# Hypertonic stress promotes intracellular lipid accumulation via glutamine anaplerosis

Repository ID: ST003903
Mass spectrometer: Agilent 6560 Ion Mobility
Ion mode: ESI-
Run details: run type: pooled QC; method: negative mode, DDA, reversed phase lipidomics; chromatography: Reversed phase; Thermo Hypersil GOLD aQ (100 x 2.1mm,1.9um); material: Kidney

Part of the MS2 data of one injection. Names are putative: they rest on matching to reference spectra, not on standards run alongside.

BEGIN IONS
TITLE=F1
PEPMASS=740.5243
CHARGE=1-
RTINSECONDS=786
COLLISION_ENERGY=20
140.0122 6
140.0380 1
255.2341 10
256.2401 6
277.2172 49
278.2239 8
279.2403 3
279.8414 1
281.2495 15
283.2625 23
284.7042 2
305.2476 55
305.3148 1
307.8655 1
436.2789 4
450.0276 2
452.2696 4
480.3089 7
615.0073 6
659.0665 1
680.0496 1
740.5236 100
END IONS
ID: PE 18:0_18:3, C41H76NO8P, [M-H]-; phosphatidylethanolamine by its class-specific fragments. Chain lengths come from the fragments; sn-positions and double-bond positions are open.
Annotated peaks: 140.0122 C2H7NO4P- | 277.2172 C18H29O2- | 283.2625 C18H35O2- | 305.2476 C20H33O2- | 480.3089 C23H47NO7P- | 740.5236 C41H75NO8P- precursor

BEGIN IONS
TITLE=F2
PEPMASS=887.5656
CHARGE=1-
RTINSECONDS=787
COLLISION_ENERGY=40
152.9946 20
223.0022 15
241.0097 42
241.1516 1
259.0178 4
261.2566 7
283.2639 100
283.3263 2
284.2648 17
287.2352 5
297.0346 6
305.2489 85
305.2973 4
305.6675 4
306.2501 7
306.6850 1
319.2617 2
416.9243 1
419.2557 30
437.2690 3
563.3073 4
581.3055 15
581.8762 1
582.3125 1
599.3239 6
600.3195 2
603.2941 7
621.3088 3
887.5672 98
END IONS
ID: [M-H]- of PI 18:0_20:3, C47H85O13P (rule-based lipid annotation). Double-bond positions are not determined.
Annotated peaks: 152.9946 C3H6O5P- | 283.2639 C18H35O2- | 419.2557 C21H40O6P- | 603.2941 C29H48O11P- | 887.5672 C47H84O13P- precursor

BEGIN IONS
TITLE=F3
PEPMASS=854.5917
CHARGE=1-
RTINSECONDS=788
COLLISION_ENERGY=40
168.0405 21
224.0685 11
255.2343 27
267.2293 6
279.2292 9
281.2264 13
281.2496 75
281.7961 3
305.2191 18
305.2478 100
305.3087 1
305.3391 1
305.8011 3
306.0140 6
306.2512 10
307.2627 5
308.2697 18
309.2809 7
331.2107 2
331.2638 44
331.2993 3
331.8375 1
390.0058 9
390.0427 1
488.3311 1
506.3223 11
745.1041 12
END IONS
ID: C47H85NO10P-; most likely C46H84NO8P as [M+HCOO]-. No structure assigned. Class: Glycerophospholipids. (p = 0.92).
Annotated peaks: 224.0685 C7H15NO5P- | 281.2264 C21H29- | 305.2478 C20H33O2- | 307.2627 C20H35O2- | 331.2638 C22H35O2- | 506.3223 C25H49NO7P-

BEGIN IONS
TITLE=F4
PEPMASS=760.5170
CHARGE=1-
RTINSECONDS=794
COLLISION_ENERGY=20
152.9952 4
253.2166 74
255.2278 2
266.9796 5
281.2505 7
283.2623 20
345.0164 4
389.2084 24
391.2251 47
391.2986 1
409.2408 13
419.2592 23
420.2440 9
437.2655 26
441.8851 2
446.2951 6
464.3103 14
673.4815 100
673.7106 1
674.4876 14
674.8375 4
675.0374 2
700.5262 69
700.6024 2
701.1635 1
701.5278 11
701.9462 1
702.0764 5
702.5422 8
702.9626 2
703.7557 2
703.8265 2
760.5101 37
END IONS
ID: phosphatidylserine; PS 16:1_18:0; C40H76NO10P; [M-H]-. Chain lengths come from the fragments; sn-positions and double-bond positions are open.
Annotated peaks: 253.2166 C16H29O2- | 389.2084 C19H34O6P- | 391.2251 C19H36O6P- | 409.2408 C29H31NO-• | 437.2655 C21H42O7P- | 760.5101 C40H75NO10P- precursor

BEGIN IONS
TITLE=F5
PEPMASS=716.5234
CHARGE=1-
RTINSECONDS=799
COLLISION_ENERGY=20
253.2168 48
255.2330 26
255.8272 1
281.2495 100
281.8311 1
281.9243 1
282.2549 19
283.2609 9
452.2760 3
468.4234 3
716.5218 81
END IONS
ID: Lipid PE 16:0_18:1 (C39H76NO8P, [M-H]-), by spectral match. Chain lengths come from the fragments; sn-positions and double-bond positions are open. Compound class: phosphatidylethanolamine.
Annotated peaks: 253.2168 C16H29O2- | 255.2330 C16H31O2- | 452.2760 C21H43NO7P- | 716.5218 C39H75NO8P- precursor

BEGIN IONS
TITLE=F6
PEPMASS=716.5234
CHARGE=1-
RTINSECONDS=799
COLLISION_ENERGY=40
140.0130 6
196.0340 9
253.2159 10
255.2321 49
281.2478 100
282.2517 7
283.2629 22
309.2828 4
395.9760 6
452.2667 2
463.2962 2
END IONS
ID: The ion is C39H75NO8P-. Class: Glycerophospholipids. (p = 1.00).
Annotated peaks: 253.2159 C16H29O2- | 255.2321 C16H31O2- | 281.2478 C18H33O2- | 283.2629 C18H35O2-

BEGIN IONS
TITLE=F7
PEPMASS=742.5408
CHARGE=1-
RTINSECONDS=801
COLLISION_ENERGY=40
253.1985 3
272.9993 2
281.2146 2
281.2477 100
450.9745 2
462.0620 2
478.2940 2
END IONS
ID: [M-H]- of PE 18:1_18:1, C41H78NO8P (rule-based lipid annotation). Chain lengths come from the fragments; sn-positions and double-bond positions are open.
Annotated peaks: 281.2477 C18H33O2-

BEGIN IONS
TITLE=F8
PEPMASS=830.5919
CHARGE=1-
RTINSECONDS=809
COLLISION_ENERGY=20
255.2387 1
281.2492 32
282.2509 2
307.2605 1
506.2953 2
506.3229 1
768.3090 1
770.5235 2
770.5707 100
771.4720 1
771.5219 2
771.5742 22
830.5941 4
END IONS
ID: phosphatidylcholine; PC 18:1_18:1; C44H84NO8P; [M+HCOO]-. Double-bond positions are not determined.
Annotated peaks: 770.5707 C43H81NO8P- loss of C2H4O2 | 830.5941 C45H85NO10P- precursor
